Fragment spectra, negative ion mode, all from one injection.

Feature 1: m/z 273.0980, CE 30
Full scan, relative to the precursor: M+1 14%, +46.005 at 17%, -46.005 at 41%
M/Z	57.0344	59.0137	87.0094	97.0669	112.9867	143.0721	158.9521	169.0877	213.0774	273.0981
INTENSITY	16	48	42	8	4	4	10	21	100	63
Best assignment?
Ion formula C12H17O7-; adduct and structure open. Confidence 0.99. Retention 8 s.
Peak assignments: 273.0981 precursor | 213.0774 C10H13O5- (loss of C2H4O2) | 169.0877 C9H13O3- | 143.0721 C7H11O3- | 97.0669 C6H9O- | 87.0094 C3H3O3- | 59.0137 C2H3O2- | 57.0344 C3H5O-

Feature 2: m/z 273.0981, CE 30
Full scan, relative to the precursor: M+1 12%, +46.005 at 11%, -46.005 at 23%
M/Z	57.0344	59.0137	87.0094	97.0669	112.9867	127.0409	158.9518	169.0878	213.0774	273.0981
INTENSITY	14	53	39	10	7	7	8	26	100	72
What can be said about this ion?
Ion formula C12H17O7-; adduct and structure open. Confidence 0.99. Retention 42 s.
Peak assignments: 273.0981 precursor | 213.0774 C10H13O5- (loss of C2H4O2) | 169.0878 C9H13O3- | 127.0409 C6H7O3- | 97.0669 C6H9O- | 87.0094 C3H3O3- | 59.0137 C2H3O2- | 57.0344 C3H5O-

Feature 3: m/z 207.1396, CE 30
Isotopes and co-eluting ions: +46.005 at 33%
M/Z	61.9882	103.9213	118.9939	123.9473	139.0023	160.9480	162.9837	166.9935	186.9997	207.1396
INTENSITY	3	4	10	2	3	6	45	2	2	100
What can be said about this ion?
No confident match or formula. Retention 61 s.

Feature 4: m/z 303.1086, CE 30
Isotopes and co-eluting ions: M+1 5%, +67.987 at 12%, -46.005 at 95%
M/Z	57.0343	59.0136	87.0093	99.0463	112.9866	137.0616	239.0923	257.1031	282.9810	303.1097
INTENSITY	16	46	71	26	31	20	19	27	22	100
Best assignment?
Ion formula C13H19O8-; adduct and structure open. Confidence 0.91. Retention 67 s.
Peak assignments: 303.1097 precursor | 257.1031 C12H17O6- (loss of CH2O2) | 239.0923 C12H15O5- (loss of CH2O2 + H2O) | 137.0616 C8H9O2- | 87.0093 C3H3O3- | 59.0136 C2H3O2- | 57.0343 C3H5O-

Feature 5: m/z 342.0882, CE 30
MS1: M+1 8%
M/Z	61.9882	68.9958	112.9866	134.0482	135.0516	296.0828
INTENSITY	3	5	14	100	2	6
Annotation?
Ion formula C12H16N5O5S-; adduct and structure open. Likely class: 5'-deoxyribonucleosides. Confidence 1.00. Retention 114 s.
Peak assignments: 296.0828 C11H14N5O3S- (loss of CH2O2) | 134.0482 C5H4N5-

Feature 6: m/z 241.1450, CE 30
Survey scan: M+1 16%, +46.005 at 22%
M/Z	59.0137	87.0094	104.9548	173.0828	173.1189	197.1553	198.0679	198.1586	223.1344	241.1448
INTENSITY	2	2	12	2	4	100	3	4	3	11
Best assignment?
Ion formula C13H21O4-; adduct and structure open. Confidence 1.00. Retention 117 s.
Peak assignments: 241.1448 precursor | 197.1553 C12H21O2- (loss of CO2) | 173.1189 C9H17O3- (loss of C4H4O)

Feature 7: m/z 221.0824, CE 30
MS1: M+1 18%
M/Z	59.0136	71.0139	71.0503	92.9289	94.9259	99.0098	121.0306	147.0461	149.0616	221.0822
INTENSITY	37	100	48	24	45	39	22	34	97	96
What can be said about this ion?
Ion formula C12H13O4-; adduct and structure open. Confidence 1.00. Retention 120 s.
Peak assignments: 221.0822 precursor | 149.0616 C9H9O2- (loss of C3H4O2) | 147.0461 C9H7O2- (loss of C3H6O2) | 121.0306 C7H5O2- | 99.0098 C4H3O3- | 71.0503 C4H7O- | 71.0139 C3H3O2- | 59.0136 C2H3O2-

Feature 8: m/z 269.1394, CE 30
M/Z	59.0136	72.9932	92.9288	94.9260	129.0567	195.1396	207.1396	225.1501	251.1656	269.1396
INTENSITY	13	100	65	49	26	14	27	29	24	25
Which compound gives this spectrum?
Ion formula C14H21O5-; adduct and structure open. Confidence 0.99. Retention 120 s.
Peak assignments: 269.1396 precursor | 225.1501 C13H21O3- (loss of CO2) | 207.1396 C13H19O2- (loss of CH2O3) | 195.1396 C12H19O2- (loss of C2H2O3) | 129.0567 C6H9O3- | 72.9932 C2HO3- | 59.0136 C2H3O2-

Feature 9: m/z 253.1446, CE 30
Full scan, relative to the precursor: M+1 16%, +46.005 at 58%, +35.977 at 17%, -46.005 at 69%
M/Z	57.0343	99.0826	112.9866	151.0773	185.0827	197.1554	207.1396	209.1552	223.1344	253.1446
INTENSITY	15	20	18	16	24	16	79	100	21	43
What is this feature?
Ion formula C14H21O4-; adduct and structure open. Confidence 1.00. Retention 121 s.
Peak assignments: 253.1446 precursor | 223.1344 C13H19O3- (loss of CH2O) | 209.1552 C13H21O2- (loss of CO2) | 207.1396 C13H19O2- (loss of CH2O2) | 197.1554 C12H21O2- (loss of C2O2) | 185.0827 C9H13O4- (loss of C5H8) | 151.0773 C9H11O2- | 99.0826 C6H11O- | 57.0343 C3H5O-

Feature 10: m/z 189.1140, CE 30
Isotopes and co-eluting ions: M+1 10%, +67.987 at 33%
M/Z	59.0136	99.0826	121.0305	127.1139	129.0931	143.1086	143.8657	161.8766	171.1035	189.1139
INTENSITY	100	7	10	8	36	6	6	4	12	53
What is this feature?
Ion formula C9H17O4-; adduct and structure open. Confidence 0.91. Retention 123 s.
Peak assignments: 189.1139 precursor | 171.1035 C9H15O3- (loss of H2O) | 143.1086 C8H15O2- (loss of CH2O2) | 129.0931 C7H13O2- (loss of C2H4O2) | 127.1139 C8H15O- (loss of CH2O3) | 99.0826 C6H11O- (loss of C3H6O3) | 59.0136 C2H3O2-

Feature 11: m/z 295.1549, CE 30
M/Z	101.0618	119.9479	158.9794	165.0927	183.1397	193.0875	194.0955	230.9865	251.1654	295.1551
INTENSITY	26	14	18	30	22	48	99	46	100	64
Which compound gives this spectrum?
Ion formula C16H23O5-; adduct and structure open. Confidence 0.92. Retention 124 s.
Peak assignments: 295.1551 precursor | 251.1654 C15H23O3- (loss of CO2) | 194.0955 C11H14O3-• | 193.0875 C11H13O3- | 183.1397 C11H19O2- | 165.0927 C10H13O2- | 101.0618 C5H9O2-

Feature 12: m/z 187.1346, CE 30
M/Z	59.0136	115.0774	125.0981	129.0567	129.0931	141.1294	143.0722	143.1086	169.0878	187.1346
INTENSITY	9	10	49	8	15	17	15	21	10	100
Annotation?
Ion formula C10H19O3-; adduct and structure open. Confidence 0.90. Retention 127 s.
Peak assignments: 187.1346 precursor | 143.1086 C8H15O2- (loss of C2H4O) | 143.0722 C7H11O3- (loss of C3H8) | 141.1294 C9H17O- (loss of CH2O2) | 129.0931 C7H13O2- (loss of C3H6O) | 129.0567 C6H9O3- (loss of C4H10) | 125.0981 C8H13O- (loss of C2H6O2) | 115.0774 C6H11O2- (loss of C4H8O) | 59.0136 C2H3O2-

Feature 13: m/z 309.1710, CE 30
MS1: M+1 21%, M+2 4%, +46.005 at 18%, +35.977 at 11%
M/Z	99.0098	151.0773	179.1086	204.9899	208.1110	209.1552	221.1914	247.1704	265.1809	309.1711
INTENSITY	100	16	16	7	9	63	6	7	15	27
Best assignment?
Ion formula C17H25O5-; adduct and structure open. Confidence 1.00. Retention 132 s.
Peak assignments: 309.1711 precursor | 265.1809 C16H25O3- (loss of CO2) | 247.1704 C16H23O2- (loss of CH2O3) | 221.1914 C15H25O- (loss of C2O4) | 209.1552 C13H21O2- | 179.1086 C11H15O2- | 151.0773 C9H11O2- | 99.0098 C4H3O3-

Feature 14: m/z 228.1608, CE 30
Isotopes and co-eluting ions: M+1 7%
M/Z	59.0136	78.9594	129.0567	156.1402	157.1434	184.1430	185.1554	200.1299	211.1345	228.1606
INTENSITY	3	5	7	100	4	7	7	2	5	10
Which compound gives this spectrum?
Ion C12H22NO3-, likely [M-H]- of C12H23NO3; structure open. Confidence 0.91. Retention 132 s.
Peak assignments: 228.1606 precursor | 211.1345 C12H19O3- (loss of NH3) | 185.1554 C11H21O2- (loss of HNCO) | 156.1402 C9H18NO- (loss of C3H4O2) | 129.0567 C6H9O3- (loss of C6H13N)

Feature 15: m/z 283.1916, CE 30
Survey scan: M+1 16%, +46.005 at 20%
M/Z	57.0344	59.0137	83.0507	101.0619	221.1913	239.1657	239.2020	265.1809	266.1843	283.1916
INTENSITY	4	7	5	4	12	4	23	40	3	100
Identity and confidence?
Ion C16H27O4-, likely [M-H]- of C16H28O4; structure open. Confidence 0.85. Retention 132 s.
Peak assignments: 283.1916 precursor | 265.1809 C16H25O3- (loss of H2O) | 239.2020 C15H27O2- (loss of CO2) | 239.1657 C14H23O3- (loss of C2H4O) | 221.1913 C15H25O- (loss of CH2O3) | 101.0619 C5H9O2- | 83.0507 C5H7O- | 59.0137 C2H3O2- | 57.0344 C3H5O-

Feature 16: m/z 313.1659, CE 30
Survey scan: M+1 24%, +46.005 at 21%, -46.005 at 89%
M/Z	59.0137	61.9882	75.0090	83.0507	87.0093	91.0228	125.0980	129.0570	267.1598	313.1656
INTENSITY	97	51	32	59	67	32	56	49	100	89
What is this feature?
Ion formula C16H25O6-; adduct and structure open. Confidence 0.94. Retention 133 s.
Peak assignments: 313.1656 precursor | 267.1598 C15H23O4- (loss of CH2O2) | 125.0980 C8H13O- | 87.0093 C3H3O3- | 83.0507 C5H7O- | 75.0090 C2H3O3- | 59.0137 C2H3O2-

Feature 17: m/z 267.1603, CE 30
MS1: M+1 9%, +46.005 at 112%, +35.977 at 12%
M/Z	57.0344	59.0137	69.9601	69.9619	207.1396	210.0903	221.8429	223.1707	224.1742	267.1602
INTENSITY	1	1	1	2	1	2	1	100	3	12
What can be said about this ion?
Ion formula C15H23O4-; adduct and structure open. Confidence 1.00. Retention 133 s.
Peak assignments: 267.1602 precursor | 223.1707 C14H23O2- (loss of CO2)

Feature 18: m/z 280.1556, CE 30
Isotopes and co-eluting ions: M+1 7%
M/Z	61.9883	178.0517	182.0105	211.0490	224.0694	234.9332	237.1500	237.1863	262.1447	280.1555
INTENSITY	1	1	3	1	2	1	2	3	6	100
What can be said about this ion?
Ion formula C15H22NO4-; adduct and structure open. Confidence 0.99. Retention 135 s.
Peak assignments: 280.1555 precursor | 262.1447 C15H20NO3- (loss of H2O) | 237.1500 C14H21O3- (loss of HNCO) | 178.0517 C9H8NO3-

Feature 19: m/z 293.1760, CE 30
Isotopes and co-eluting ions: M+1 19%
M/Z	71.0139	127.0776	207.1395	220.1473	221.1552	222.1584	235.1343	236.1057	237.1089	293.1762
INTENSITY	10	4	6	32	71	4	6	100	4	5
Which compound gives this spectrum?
C17H26O4, seen as [M-H]-. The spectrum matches 6-Gingerol, CCCCCC(O)CC(=O)CCc1ccc(O)c(OC)c1 (MSI level 2). Retention 135 s.
Peak assignments: 293.1762 precursor | 236.1057 C13H16O4-• | 235.1343 C14H19O3- (loss of C3H6O) | 221.1552 C14H21O2- (loss of C3H4O2) | 220.1473 C14H20O2-• | 207.1395 C13H19O2- (loss of C4H6O2) | 127.0776 C7H11O2- | 71.0139 C3H3O2-

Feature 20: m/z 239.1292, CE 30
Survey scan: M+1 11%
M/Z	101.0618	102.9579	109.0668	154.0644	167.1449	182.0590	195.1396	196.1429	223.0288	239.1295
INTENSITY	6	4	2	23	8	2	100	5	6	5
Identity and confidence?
Ion formula C13H19O4-; adduct and structure open. Confidence 0.99. Retention 136 s.
Peak assignments: 239.1295 precursor | 195.1396 C12H19O2- (loss of CO2) | 167.1449 C11H19O- (loss of C2O3) | 154.0644 C8H10O3-• | 101.0618 C5H9O2-

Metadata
Sample origin: Homo sapiens
Instrument: Thermo Q Exactive Orbitrap
Sample metadata: material: pancreatic cancer cells; strain: MiaPaCa-2; extract: methanol/MTBE/water lipid extraction (upper MTBE phase); chromatography: Reversed phase; Cadenza CD-C18 HPLC column (3.0 μm) 2.0 mm i.d. x 150 mm length (Imtakt, CD025)
Project: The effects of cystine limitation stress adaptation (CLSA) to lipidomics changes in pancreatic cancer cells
